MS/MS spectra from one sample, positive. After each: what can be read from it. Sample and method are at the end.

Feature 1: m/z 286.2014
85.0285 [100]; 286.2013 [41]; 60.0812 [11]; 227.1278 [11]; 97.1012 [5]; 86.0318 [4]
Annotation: Composition C15H28NO4+; not identified further. Class: Fatty Acyls. Elutes at 3.1 min.
Peaks: m/z 60.0812 C3H10N+ | m/z 85.0285 C4H5O2+ | m/z 97.1012 C7H13+ | m/z 227.1278 C12H19O4+ (C3H9N lost) | m/z 286.2013 C15H28NO4+ (precursor)

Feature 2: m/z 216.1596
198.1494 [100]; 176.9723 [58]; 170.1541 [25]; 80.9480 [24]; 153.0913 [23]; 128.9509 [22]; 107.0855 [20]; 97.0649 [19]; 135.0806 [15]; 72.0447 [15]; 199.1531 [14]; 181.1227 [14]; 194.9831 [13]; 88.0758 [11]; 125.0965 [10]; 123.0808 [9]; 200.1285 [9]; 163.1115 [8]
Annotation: Composition C11H22NO3+; not identified further. Elutes at 3.1 min.
Peaks: m/z 97.0649 C6H9O+ | m/z 107.0855 C8H11+ | m/z 123.0808 C8H11O+ (C3H11NO2 lost) | m/z 125.0965 C8H13O+ (C3H9NO2 lost) | m/z 135.0806 C9H11O+ (C2H11NO2 lost) | m/z 153.0913 C9H13O2+ (C2H9NO lost) | m/z 163.1115 C11H15O+ (2 H2O + NH3 lost) | m/z 170.1541 C10H20NO+ (CH2O2 lost) | m/z 181.1227 C11H17O2+ (H2O + NH3 lost) | m/z 198.1494 C11H20NO2+ (H2O lost) | m/z 200.1285 C10H18NO3+ (CH4 lost)

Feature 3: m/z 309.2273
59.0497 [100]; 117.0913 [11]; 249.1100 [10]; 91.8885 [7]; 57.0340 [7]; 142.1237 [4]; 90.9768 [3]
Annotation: C15H33O6+; most likely C15H32O6 as [M+H]+. No structure assigned. Class: Organooxygen compounds. Elutes at 3.1 min.
Chance of each structure for C15H32O6 [M+H]+: PPG (5), CC(O)COC(C)COC(C)COC(C)COC(C)CO (0.28) | CC(O)COCC(C)OC(C)COCC(C)OC(C)CO (0.08) | CC(O)COC(C)COCC(C)OCC(C)OCC(C)O (0.04) | OCCCOCCCOCCCOCCCOCCCO (0.03) | something else (0.57)
Peaks: m/z 57.0340 C3H5O+ | m/z 59.0497 C3H7O+ | m/z 117.0913 C6H13O2+

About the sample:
Organism: Homo sapiens
MS platform: Q Exactive
Study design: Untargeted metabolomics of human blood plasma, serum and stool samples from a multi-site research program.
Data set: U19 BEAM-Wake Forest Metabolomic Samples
